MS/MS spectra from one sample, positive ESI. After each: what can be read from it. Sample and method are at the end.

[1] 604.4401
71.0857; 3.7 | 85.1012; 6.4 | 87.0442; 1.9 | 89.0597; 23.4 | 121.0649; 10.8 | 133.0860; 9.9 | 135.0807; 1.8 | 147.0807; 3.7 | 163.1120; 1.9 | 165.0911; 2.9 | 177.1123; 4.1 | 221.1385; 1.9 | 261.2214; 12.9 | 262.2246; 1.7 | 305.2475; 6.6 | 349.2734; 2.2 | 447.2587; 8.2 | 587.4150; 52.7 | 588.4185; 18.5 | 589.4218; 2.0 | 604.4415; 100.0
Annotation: Likely formula C32H58O9 ([M+NH4]+, ion C32H62NO9+). Confidence 0.93. tR 752 s.
Chance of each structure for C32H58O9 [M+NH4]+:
- CCCCCCCCCCc1ccc(OCCOCCOCCOCCOCCOCCOCCOCCO)cc1 (in silico) (0.10)
- not listed (0.90)
Fragment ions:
- 604.4415 = C32H62NO9+ (precursor)
- 587.4150 = C32H59O9+ (loss of NH3)
- 447.2587 = C22H39O9+
- 305.2475 = C20H33O2+
- 261.2214 = C18H29O+
- 165.0911 = C10H13O2+
- 147.0807 = C10H11O+
- 121.0649 = C8H9O+
- 85.1012 = C6H13+
- 71.0857 = C5H11+

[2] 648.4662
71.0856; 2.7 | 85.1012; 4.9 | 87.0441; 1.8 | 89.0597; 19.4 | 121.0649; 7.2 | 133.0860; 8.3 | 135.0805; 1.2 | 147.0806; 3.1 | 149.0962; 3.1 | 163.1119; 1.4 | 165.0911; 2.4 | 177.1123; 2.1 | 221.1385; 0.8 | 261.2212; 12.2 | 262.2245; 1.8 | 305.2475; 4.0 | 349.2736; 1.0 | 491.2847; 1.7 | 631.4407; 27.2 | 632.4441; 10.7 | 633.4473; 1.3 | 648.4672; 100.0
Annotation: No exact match. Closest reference: Nonoxynol-9, CCCCCCCCCc1ccc(OCCOCCOCCOCCOCCOCCOCCOCCOCCO)cc1 ([M+NH4]+ 634.4525), shifted by +14.0157 (+CH2). That gives C34H62O10 ([M+NH4]+). The scaffold is a hypothesis. tR 752 s.
Fragment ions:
- 648.4672 = C34H66NO10+ (precursor)
- 631.4407 = C34H63O10+ (loss of NH3)
- 491.2847 = C24H43O10+
- 349.2736 = C22H37O3+
- 305.2475 = C20H33O2+
- 261.2212 = C18H29O+
- 165.0911 = C10H13O2+
- 163.1119 = C11H15O+
- 149.0962 = C10H13O+
- 147.0806 = C10H11O+
- 135.0805 = C9H11O+
- 121.0649 = C8H9O+
- 87.0441 = C4H7O2+
- 85.1012 = C6H13+
- 71.0856 = C5H11+

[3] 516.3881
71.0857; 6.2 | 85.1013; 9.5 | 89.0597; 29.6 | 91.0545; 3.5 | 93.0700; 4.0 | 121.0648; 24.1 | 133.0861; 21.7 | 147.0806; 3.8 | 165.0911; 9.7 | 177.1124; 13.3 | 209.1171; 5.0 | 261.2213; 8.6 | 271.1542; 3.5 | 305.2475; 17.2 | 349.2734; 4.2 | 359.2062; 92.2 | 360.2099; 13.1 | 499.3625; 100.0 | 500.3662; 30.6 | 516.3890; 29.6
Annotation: Likely formula C28H50O7 ([M+NH4]+, ion C28H54NO7+). Confidence 0.99. tR 752 s.
Chance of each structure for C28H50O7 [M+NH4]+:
- CCCCCCCCCCc1ccc(OCCOCCOCCOCCOCCOCCO)cc1 (0.20)
- not listed (0.80)
Fragment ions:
- 516.3890 = C28H54NO7+ (precursor)
- 499.3625 = C28H51O7+ (loss of NH3)
- 359.2062 = C18H31O7+
- 261.2213 = C18H29O+
- 209.1171 = C12H17O3+
- 165.0911 = C10H13O2+
- 121.0648 = C8H9O+
- 93.0700 = C7H9+
- 85.1013 = C6H13+
- 71.0857 = C5H11+

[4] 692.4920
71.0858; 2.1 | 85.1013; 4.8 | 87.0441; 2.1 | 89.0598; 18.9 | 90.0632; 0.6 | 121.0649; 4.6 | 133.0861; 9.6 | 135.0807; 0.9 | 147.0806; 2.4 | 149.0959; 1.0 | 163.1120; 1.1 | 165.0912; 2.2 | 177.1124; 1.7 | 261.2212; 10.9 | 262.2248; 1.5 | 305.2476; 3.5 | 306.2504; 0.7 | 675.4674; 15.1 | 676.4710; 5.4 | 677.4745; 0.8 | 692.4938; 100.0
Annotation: Likely formula C36H66O11 ([M+NH4]+, ion C36H70NO11+). Confidence 0.96. tR 753 s.
Chance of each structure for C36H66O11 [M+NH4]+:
- CCCCCCCCCCc1ccc(OCCOCCOCCOCCOCCOCCOCCOCCOCCOCCO)cc1 (in silico) (0.11)
- CCCCCCCCCCc1ccccc1OCCOCCOCCOCCOCCOCCOCCOCCOCCOCCO (0.03)
- not listed (0.86)
Fragment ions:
- 692.4938 = C36H70NO11+ (precursor)
- 675.4674 = C36H67O11+ (loss of NH3)
- 305.2476 = C20H33O2+
- 261.2212 = C18H29O+
- 177.1124 = C8H17O4+
- 165.0912 = C10H13O2+
- 163.1120 = C11H15O+
- 149.0959 = C10H13O+
- 147.0806 = C10H11O+
- 135.0807 = C9H11O+
- 133.0861 = C6H13O3+
- 121.0649 = C8H9O+
- 89.0598 = C4H9O2+
- 87.0441 = C4H7O2+
- 85.1013 = C6H13+
- 71.0858 = C5H11+

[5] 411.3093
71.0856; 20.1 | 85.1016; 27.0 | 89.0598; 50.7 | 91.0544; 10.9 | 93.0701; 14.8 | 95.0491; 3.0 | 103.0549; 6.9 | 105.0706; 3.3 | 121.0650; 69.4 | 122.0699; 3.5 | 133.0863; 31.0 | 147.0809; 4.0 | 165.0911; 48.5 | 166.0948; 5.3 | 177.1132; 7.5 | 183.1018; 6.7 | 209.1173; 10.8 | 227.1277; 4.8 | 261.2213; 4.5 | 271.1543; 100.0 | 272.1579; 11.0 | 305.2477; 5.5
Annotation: Likely formula C24H42O5 ([M+H]+, ion C24H43O5+). Confidence 0.98. tR 755 s.
Fragment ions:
- 305.2477 = C20H33O2+
- 271.1543 = C14H23O5+
- 261.2213 = C18H29O+
- 227.1277 = C12H19O4+
- 209.1173 = C12H17O3+
- 183.1018 = C10H15O3+
- 165.0911 = C10H13O2+
- 147.0809 = C10H11O+
- 121.0650 = C8H9O+
- 103.0549 = C8H7+
- 93.0701 = C7H9+
- 91.0544 = C7H7+
- 85.1016 = C6H13+
- 71.0856 = C5H11+

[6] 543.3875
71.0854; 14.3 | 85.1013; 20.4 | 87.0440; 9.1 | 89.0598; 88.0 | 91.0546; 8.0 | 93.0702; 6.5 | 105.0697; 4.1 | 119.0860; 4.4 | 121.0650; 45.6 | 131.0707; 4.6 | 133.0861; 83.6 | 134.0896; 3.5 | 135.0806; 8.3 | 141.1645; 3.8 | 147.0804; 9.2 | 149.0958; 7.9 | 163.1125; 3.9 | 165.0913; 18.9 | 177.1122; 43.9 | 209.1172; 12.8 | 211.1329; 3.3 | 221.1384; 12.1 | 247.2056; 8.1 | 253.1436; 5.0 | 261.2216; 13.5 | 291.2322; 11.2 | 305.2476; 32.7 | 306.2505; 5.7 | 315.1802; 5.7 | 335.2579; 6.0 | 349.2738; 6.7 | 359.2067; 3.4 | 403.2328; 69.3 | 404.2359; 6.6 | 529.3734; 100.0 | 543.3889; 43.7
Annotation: Likely formula C30H54O8 ([M+H]+, ion C30H55O8+). Confidence 0.95. tR 760 s.
Chance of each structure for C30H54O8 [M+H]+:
- CCCCCCCCCCc1ccc(OCCOCCOCCOCCOCCOCCOCCO)cc1 (in silico) (0.11)
- not listed (0.89)
Fragment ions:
- 543.3889 = C30H55O8+ (precursor)
- 529.3734 = C29H53O8+ (loss of CH2)
- 403.2328 = C20H35O8+
- 349.2738 = C22H37O3+
- 335.2579 = C21H35O3+
- 315.1802 = C16H27O6+
- 305.2476 = C20H33O2+
- 291.2322 = C19H31O2+
- 261.2216 = C18H29O+
- 253.1436 = C14H21O4+
- 247.2056 = C17H27O+
- 209.1172 = C12H17O3+
- 165.0913 = C10H13O2+
- 149.0958 = C10H13O+
- 147.0804 = C10H11O+
- 135.0806 = C9H11O+
- 131.0707 = C6H11O3+
- 121.0650 = C8H9O+
- 119.0860 = C9H11+
- 105.0697 = C8H9+
- 93.0702 = C7H9+
- 91.0546 = C7H7+
- 87.0440 = C4H7O2+
- 85.1013 = C6H13+
- 71.0854 = C5H11+

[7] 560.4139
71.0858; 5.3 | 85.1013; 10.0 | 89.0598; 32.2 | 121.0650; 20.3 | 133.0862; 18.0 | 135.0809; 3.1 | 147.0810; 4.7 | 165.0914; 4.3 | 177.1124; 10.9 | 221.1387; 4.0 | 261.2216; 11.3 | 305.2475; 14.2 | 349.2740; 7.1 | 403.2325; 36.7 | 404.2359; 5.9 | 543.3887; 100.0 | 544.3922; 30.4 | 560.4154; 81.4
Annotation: Likely formula C30H54O8 ([M+NH4]+, ion C30H58NO8+). Confidence 0.98. tR 761 s.
Fragment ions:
- 560.4154 = C30H58NO8+ (precursor)
- 543.3887 = C30H55O8+ (loss of NH3)
- 403.2325 = C20H35O8+
- 305.2475 = C20H33O2+
- 261.2216 = C18H29O+
- 165.0914 = C10H13O2+
- 147.0810 = C10H11O+
- 121.0650 = C8H9O+
- 85.1013 = C6H13+
- 71.0858 = C5H11+

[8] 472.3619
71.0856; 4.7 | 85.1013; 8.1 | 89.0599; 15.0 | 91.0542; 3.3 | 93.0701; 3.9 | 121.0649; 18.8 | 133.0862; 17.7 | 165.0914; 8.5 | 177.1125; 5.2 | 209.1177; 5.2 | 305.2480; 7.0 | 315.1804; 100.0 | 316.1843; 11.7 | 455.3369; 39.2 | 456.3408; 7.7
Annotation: Likely formula C26H46O6 ([M+NH4]+, ion C26H50NO6+). Likely class: Benzene and substituted derivatives. Confidence 0.96. tR 762 s.
Fragment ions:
- 455.3369 = C26H47O6+ (loss of NH3)
- 315.1804 = C16H27O6+
- 209.1177 = C12H17O3+
- 165.0914 = C10H13O2+
- 121.0649 = C8H9O+
- 85.1013 = C6H13+
- 71.0856 = C5H11+

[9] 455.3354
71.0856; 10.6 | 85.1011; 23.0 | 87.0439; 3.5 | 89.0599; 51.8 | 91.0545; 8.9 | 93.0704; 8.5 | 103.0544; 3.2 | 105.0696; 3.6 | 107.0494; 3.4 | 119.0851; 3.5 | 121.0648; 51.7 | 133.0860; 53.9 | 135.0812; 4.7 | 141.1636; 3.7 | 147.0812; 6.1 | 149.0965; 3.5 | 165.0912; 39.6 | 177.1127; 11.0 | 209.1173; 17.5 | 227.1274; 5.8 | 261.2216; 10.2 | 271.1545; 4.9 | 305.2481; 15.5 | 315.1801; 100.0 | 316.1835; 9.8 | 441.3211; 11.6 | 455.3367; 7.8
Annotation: Likely formula C26H46O6 ([M+H]+, ion C26H47O6+). Confidence 0.98. tR 762 s.
Fragment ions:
- 455.3367 = C26H47O6+ (precursor)
- 441.3211 = C25H45O6+ (loss of CH2)
- 315.1801 = C16H27O6+
- 305.2481 = C20H33O2+
- 271.1545 = C14H23O5+
- 261.2216 = C18H29O+
- 227.1274 = C12H19O4+
- 209.1173 = C12H17O3+
- 165.0912 = C10H13O2+
- 147.0812 = C10H11O+
- 135.0812 = C9H11O+
- 121.0648 = C8H9O+
- 93.0704 = C7H9+
- 91.0545 = C7H7+
- 85.1011 = C6H13+
- 71.0856 = C5H11+

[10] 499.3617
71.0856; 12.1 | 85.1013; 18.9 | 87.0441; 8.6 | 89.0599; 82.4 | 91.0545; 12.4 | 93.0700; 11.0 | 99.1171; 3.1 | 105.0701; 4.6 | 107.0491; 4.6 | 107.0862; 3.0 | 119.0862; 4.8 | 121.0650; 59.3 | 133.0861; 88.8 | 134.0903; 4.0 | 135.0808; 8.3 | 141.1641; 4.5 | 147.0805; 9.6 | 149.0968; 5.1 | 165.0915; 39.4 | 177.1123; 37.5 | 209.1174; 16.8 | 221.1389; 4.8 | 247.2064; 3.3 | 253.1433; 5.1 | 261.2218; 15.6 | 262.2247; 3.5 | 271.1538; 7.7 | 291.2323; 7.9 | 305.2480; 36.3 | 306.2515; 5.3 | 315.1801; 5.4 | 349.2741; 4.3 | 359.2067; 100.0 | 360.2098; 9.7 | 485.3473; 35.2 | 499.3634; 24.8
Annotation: Likely formula C28H50O7 ([M+H]+, ion C28H51O7+). Confidence 0.98. tR 765 s.
Chance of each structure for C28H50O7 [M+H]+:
- CCCCCCCCCCc1ccc(OCCOCCOCCOCCOCCOCCO)cc1 (0.43)
- not listed (0.57)
Fragment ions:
- 499.3634 = C28H51O7+ (precursor)
- 485.3473 = C27H49O7+ (loss of CH2)
- 359.2067 = C18H31O7+
- 349.2741 = C22H37O3+
- 315.1801 = C16H27O6+
- 305.2480 = C20H33O2+
- 291.2323 = C19H31O2+
- 271.1538 = C14H23O5+
- 261.2218 = C18H29O+
- 253.1433 = C14H21O4+
- 209.1174 = C12H17O3+
- 165.0915 = C10H13O2+
- 149.0968 = C10H13O+
- 147.0805 = C10H11O+
- 141.1641 = C10H21+
- 135.0808 = C9H11O+
- 121.0650 = C8H9O+
- 119.0862 = C9H11+
- 107.0491 = C7H7O+
- 105.0701 = C8H9+
- 93.0700 = C7H9+
- 91.0545 = C7H7+
- 87.0441 = C4H7O2+
- 85.1013 = C6H13+
- 71.0856 = C5H11+

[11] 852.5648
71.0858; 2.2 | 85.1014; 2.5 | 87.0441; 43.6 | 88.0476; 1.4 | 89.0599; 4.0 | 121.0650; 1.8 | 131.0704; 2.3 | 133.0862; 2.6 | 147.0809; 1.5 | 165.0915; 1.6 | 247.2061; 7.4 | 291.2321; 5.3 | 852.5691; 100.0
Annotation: Likely formula C43H78O15 ([M+NH4]+, ion C43H82NO15+). Confidence 0.96. tR 766 s.
Chance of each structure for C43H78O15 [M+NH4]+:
- CCCCCCCCCc1ccc(OCCOCCOCCOCCOCCOCCOCCOCCOCCOCCOCCOCCOCCOC(C)=O)cc1 (in silico) (0.19)
- CCCCCCCCCc1ccc(OCCOCCOCCOCCOCCOCCOCCOCCOCCOCCOCCOCCOCCC(=O)OC)cc1 (0.03)
- not listed (0.78)
Fragment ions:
- 852.5691 = C43H82NO15+ (precursor)
- 291.2321 = C19H31O2+
- 247.2061 = C17H27O+
- 133.0862 = C6H13O3+
- 131.0704 = C6H11O3+
- 121.0650 = C8H9O+
- 89.0599 = C4H9O2+
- 87.0441 = C4H7O2+
- 85.1014 = C6H13+
- 71.0858 = C5H11+

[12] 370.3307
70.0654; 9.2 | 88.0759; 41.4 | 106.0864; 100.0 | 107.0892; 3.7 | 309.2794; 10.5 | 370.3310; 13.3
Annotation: Level 3: C22H43NO3 | [M+H]+ | FA 18:1 amide of diethanolamine or isomer. Double-bond position and branching are not determined. Compound class: N-acyl amide. tR 774 s.
Fragment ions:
- 370.3310 = C22H44NO3+ (precursor)
- 309.2794 = C20H37O2+ (loss of C2H7NO)
- 106.0864 = C4H12NO2+
- 88.0759 = C4H10NO+
- 70.0654 = C4H8N+

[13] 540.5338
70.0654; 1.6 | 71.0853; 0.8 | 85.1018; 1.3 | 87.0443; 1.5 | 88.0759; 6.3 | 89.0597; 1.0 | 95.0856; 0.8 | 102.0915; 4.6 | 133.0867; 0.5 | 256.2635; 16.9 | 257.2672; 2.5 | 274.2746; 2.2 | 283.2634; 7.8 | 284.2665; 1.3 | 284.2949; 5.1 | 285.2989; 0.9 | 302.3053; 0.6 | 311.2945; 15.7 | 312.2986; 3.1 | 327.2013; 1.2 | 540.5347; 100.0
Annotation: Ion formula C34H70NO3+; adduct and structure open. Confidence 0.99. tR 818 s.
Fragment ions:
- 540.5347 = C34H70NO3+ (precursor)
- 311.2945 = C20H39O2+
- 284.2949 = C18H38NO+
- 283.2634 = C18H35O2+
- 274.2746 = C16H36NO2+
- 256.2635 = C16H34NO+
- 102.0915 = C5H12NO+
- 95.0856 = C7H11+
- 88.0759 = C4H10NO+
- 87.0443 = C4H7O2+
- 85.1018 = C6H13+
- 71.0853 = C5H11+
- 70.0654 = C4H8N+

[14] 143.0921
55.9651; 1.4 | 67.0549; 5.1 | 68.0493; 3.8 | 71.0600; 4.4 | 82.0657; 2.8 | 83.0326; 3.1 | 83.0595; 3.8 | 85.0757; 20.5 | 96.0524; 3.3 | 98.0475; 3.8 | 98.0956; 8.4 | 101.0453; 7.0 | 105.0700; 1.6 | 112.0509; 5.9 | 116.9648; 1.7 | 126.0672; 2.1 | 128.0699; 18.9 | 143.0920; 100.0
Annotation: Likely formula C5H10N4O ([M+H]+, ion C5H11N4O+). Confidence 0.91. tR 826 s.
Chance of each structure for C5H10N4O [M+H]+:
- 4-amino-3-propan-2-yl-1H-1,2,4-triazol-5-one, CC(C)c1n[nH]c(=O)n1N (0.26)
- 2-amino-5-propan-2-yl-4H-1,2,4-triazol-3-one, CC(C)c1nn(N)c(=O)[nH]1 (0.15)
- 3-amino-2-(methyliminomethyl)prop-2-enehydrazide, CN=CC(=CN)C(=O)NN (0.07)
- not listed (0.52)
Fragment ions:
- 143.0920 = C5H11N4O+ (precursor)
- 126.0672 = C5H8N3O+ (loss of NH3)
- 112.0509 = C4H6N3O+ (loss of CH5N)
- 85.0757 = C4H9N2+ (loss of CH2N2O)
- 83.0595 = C4H7N2+ (loss of CH4N2O)
- 71.0600 = C3H7N2+ (loss of C2H4N2O)
- 68.0493 = C4H6N+ (loss of CH5N3O)

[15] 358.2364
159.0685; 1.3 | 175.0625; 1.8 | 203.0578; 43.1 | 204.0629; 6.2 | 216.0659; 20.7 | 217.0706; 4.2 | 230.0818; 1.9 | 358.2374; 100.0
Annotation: Likely formula C22H31NO3 ([M+H]+, ion C22H32NO3+). Likely class: Quinolines and derivatives. Confidence 0.93. tR 839 s.
Fragment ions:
- 358.2374 = C22H32NO3+ (precursor)
- 230.0818 = C13H12NO3+
- 216.0659 = C12H10NO3+
- 203.0578 = C11H9NO3+•

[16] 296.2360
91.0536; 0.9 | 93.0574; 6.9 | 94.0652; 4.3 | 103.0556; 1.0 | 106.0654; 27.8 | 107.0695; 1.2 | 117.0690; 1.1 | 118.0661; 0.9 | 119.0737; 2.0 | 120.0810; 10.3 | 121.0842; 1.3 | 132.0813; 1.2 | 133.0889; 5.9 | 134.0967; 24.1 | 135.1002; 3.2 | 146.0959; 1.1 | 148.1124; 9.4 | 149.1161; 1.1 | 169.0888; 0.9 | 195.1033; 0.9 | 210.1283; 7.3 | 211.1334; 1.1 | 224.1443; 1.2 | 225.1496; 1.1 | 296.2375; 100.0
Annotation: Likely formula C21H29N ([M+H]+, ion C21H30N+). Confidence 0.90. tR 902 s.
Fragment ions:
- 296.2375 = C21H30N+ (precursor)
- 224.1443 = C16H18N+ (loss of C5H12)
- 210.1283 = C15H16N+ (loss of C6H14)
- 148.1124 = C10H14N+
- 146.0959 = C10H12N+
- 134.0967 = C9H12N+
- 133.0889 = C9H11N+•
- 132.0813 = C9H10N+
- 120.0810 = C8H10N+
- 106.0654 = C7H8N+
- 94.0652 = C6H8N+
- 93.0574 = C6H7N+•

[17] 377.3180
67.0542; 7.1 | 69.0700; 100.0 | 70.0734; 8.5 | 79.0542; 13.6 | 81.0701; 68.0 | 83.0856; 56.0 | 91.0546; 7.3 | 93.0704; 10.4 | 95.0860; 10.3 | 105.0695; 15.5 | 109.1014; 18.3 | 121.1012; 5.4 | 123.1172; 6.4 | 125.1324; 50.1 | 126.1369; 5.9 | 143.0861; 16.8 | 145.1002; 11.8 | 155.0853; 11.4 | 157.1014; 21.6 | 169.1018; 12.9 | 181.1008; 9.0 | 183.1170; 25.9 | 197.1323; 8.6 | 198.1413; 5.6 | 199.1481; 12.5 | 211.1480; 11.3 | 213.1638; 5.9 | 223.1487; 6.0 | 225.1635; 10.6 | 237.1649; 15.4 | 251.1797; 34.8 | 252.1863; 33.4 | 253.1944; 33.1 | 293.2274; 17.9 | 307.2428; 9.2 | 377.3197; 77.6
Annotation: Ion formula C28H41+; adduct and structure open. Likely class: Steroids and steroid derivatives. Confidence 1.00. tR 1039 s.
Fragment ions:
- 377.3197 = C28H41+ (precursor)
- 307.2428 = C23H31+ (loss of C5H10)
- 293.2274 = C22H29+ (loss of C6H12)
- 253.1944 = C19H25+
- 252.1863 = C19H24+•
- 251.1797 = C19H23+
- 237.1649 = C18H21+
- 225.1635 = C17H21+
- 223.1487 = C17H19+
- 213.1638 = C16H21+
- 211.1480 = C16H19+
- 199.1481 = C15H19+
- 197.1323 = C15H17+
- 183.1170 = C14H15+
- 181.1008 = C14H13+
- 169.1018 = C13H13+
- 157.1014 = C12H13+
- 155.0853 = C12H11+
- 143.0861 = C11H11+
- 125.1324 = C9H17+
- 123.1172 = C9H15+
- 121.1012 = C9H13+
- 109.1014 = C8H13+
- 105.0695 = C8H9+
- 95.0860 = C7H11+
- 93.0704 = C7H9+
- 91.0546 = C7H7+
- 83.0856 = C6H11+
- 81.0701 = C6H9+
- 79.0542 = C6H7+
- 69.0700 = C5H9+
- 67.0542 = C5H7+

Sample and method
Sample origin: Penicillium chrysogenum
MS platform: impact II
Preparation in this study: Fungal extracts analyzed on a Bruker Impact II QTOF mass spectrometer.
Sample metadata: material: fungal extract
Title: Set of Amazonian fungal strains part 3
Accession: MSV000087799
